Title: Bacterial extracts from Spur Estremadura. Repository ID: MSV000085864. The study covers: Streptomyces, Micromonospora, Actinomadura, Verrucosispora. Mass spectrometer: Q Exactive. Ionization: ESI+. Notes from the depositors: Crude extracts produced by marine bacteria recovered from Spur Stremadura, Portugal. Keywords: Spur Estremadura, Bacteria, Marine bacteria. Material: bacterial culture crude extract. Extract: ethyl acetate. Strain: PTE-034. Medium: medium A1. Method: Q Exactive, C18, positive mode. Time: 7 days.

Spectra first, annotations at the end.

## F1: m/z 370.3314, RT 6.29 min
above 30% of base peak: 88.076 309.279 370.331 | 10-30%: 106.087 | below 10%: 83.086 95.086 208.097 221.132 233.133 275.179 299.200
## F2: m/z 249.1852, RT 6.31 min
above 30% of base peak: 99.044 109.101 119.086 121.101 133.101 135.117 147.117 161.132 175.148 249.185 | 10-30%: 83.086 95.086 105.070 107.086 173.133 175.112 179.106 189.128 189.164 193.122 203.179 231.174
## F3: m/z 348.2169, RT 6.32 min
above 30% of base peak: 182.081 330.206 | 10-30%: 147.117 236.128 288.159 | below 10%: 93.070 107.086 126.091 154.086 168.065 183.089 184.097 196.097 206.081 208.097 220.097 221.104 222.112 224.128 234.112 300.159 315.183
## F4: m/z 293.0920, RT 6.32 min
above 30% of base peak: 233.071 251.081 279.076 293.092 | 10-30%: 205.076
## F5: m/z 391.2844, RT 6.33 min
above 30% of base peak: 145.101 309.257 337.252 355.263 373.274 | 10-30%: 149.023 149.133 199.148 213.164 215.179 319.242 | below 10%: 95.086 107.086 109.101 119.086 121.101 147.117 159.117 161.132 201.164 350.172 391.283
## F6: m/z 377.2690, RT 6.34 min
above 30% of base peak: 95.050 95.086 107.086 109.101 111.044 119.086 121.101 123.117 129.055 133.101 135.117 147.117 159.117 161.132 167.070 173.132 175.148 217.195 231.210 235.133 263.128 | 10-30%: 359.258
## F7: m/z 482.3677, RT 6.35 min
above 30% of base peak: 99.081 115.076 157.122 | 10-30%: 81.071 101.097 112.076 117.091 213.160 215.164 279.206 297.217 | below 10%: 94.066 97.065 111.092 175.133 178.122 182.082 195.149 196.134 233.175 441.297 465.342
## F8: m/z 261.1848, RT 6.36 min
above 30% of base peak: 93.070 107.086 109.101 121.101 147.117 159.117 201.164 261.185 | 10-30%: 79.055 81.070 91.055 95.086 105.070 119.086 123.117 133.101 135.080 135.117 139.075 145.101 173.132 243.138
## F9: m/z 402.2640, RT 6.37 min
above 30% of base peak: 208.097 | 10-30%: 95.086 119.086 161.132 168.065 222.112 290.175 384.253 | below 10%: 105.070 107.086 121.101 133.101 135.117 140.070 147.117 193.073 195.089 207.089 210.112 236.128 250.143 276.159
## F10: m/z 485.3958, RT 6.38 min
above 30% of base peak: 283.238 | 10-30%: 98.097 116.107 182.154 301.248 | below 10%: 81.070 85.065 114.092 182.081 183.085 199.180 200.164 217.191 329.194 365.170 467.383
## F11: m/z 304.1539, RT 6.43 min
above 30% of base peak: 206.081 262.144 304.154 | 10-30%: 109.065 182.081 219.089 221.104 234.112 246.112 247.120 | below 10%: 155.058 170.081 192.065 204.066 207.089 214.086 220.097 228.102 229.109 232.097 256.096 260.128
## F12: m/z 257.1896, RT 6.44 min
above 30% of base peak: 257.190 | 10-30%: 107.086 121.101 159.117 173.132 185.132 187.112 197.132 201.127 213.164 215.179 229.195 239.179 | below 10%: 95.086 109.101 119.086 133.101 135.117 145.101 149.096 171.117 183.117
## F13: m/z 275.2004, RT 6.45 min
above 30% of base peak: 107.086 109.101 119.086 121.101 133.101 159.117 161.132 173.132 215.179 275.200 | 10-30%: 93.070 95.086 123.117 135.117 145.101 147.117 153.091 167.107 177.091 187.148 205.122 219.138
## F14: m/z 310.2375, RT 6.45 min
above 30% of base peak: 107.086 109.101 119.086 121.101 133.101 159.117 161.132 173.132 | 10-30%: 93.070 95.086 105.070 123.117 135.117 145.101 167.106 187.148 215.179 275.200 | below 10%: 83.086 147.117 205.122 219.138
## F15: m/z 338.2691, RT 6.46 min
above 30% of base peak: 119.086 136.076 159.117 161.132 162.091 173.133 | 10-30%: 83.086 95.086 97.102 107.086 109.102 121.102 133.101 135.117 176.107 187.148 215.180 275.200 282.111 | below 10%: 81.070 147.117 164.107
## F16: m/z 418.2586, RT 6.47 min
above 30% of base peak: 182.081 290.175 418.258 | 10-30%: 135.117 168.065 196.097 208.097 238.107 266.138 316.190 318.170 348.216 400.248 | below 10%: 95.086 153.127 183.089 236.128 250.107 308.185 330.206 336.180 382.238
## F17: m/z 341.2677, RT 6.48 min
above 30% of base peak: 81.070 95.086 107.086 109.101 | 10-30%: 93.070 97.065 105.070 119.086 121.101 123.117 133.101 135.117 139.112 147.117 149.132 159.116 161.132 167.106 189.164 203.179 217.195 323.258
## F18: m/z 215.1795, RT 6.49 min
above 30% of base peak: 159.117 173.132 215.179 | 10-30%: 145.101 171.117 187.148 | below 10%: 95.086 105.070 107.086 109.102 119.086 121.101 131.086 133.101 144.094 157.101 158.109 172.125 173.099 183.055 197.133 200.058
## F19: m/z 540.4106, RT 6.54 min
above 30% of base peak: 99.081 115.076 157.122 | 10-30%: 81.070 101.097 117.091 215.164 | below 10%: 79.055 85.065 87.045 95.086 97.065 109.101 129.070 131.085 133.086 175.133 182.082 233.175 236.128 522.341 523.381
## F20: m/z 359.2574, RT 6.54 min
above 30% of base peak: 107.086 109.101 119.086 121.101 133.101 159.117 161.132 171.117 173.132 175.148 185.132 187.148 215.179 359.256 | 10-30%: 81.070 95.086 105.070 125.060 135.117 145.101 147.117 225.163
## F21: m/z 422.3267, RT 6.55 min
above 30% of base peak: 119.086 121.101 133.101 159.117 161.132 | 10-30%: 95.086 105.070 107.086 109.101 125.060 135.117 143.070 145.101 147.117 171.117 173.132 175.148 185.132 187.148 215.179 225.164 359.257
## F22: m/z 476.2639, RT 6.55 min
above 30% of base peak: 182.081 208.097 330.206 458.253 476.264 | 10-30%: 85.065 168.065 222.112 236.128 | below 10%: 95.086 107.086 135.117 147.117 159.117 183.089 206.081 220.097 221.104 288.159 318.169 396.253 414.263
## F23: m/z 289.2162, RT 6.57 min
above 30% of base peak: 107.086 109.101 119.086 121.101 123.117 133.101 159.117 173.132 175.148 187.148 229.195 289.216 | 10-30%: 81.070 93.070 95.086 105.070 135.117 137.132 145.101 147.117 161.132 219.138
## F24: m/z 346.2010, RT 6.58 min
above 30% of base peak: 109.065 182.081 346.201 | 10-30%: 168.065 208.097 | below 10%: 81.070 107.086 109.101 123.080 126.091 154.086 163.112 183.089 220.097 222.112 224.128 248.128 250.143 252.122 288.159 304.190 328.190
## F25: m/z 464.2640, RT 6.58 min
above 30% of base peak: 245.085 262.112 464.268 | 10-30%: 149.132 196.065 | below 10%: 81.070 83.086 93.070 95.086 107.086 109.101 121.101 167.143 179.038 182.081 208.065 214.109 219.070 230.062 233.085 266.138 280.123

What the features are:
F1 (370.3314): Lipid FA 18:1 amide of diethanolamine (C22H43NO3, [M+H]+); chains and positions are not fixed.
F2 (249.1852): The ion is C16H25O2+.
F3 (348.2169): Likely formula C20H29NO4 ([M+H]+, ion C20H30NO4+).
F4 (293.0920): Likely formula C17H12N2O3 ([M+H]+, ion C17H13N2O3+).
Chance of each structure for C17H12N2O3 [M+H]+: methyl 1-(furan-3-yl)-9H-pyrido[3,4-b]indole-3-carboxylate, COC(=O)c1cc2c([nH]c3ccccc32)c(-c2ccoc2)n1: 0.38; methyl 1-(furan-2-yl)-9H-pyrido[3,4-b]indole-3-carboxylate, COC(=O)c1cc2c([nH]c3ccccc32)c(-c2ccco2)n1: 0.21; none of these: 0.41
F5 (391.2844): Neutral formula C24H38O4 ([M+H]+); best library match 12-Ketolithocholic acid, SMILES OC(=O)CCC(C)C1CCC2C3CCC4CC(O)CCC4(C)C3CC(=O)C12C.
F6 (377.2690): The ion is C23H37O4+.
F7 (482.3677): Likely formula C24H48O8 ([M+NH4]+, ion C24H52NO8+).
Chance of each structure for C24H48O8 [M+NH4]+: C=CCOCC(C)OCC(C)OCC(C)OCC(C)OCC(C)OCC(C)OCC(C)O (in silico): 0.16; 1,5,9,13,17,21,25,29-octaoxacyclodotriacontane, C1COCCCOCCCOCCCOCCCOCCCOCCCOCCCOC1: 0.05; CCC(C)(C)C(=O)OCCCOCCCOCCCOCCCOCCCOCCCO: 0.05; none of these: 0.74
F8 (261.1848): The ion is C17H25O2+.
F9 (402.2640): Likely formula C24H35NO4 ([M+H]+, ion C24H36NO4+).
F10 (485.3958): Ion formula probably C27H53N2O5+.
Chance of each structure for C27H52N2O5 [M+H]+: CNC(CCCCNC(=O)CCCCCCCCCCCCCCCCCCC(=O)O)C(=O)O: 0.12; none of these: 0.88
F11 (304.1539): Fragment formulas: 262.144 C15H20NO3+, 246.112 C14H16NO3+, 234.112 C13H16NO3+, 206.081 C11H12NO3+, 182.081 C9H12NO3+, 109.065 C7H9O+. Likely formula C17H21NO4 ([M+H]+, ion C17H22NO4+).
F12 (257.1896): The ion is C18H25O+.
F13 (275.2004): Main product ions: 173.132 C13H17+, 159.117 C12H15+. The ion is C18H27O2+.
F14 (310.2375): The ion is C18H32NO3+.
F15 (338.2691): The ion is C20H36NO3+.
F16 (418.2586): Fragments: 400.248 C24H34NO4+, 290.175 C17H24NO3+, 182.081 C9H12NO3+. Likely formula C24H35NO5 ([M+H]+, ion C24H36NO5+).
F17 (341.2677): Assigned ions: 109.101 C8H13+, 107.086 C8H11+, 95.086 C7H11+, 81.070 C6H9+. Level 3: related to FA 20:2, with +O2 (+31.9898 Da). So [M+H]+ of C20H36O4. Likely change: two more oxygens. The scaffold is a hypothesis.
F18 (215.1795): The ion is C16H23+.
F19 (540.4106): Likely formula C27H54O9 ([M+NH4]+, ion C27H58NO9+).
Chance of each structure for C27H54O9 [M+NH4]+: C=CCOCC(C)OCC(C)OCC(C)OCC(C)OCC(C)OCC(C)OCC(C)OCC(C)O (in silico): 0.20; none of these: 0.80
F20 (359.2574): The ion is C23H35O3+. May be an in-source fragment of F21.
F21 (422.3267): The ion is C25H44NO4+.
F22 (476.2639): Main product ions: 458.253 C26H36NO6+, 330.206 C20H28NO3+, 236.128 C13H18NO3+, 208.097 C11H14NO3+, 182.081 C9H12NO3+, 85.065 C5H9O+. Likely formula C26H37NO7 ([M+H]+, ion C26H38NO7+).
F23 (289.2162): The ion is C19H29O2+.
F24 (346.2010): The ion is C20H28NO4+.
F25 (464.2640): Unknown.
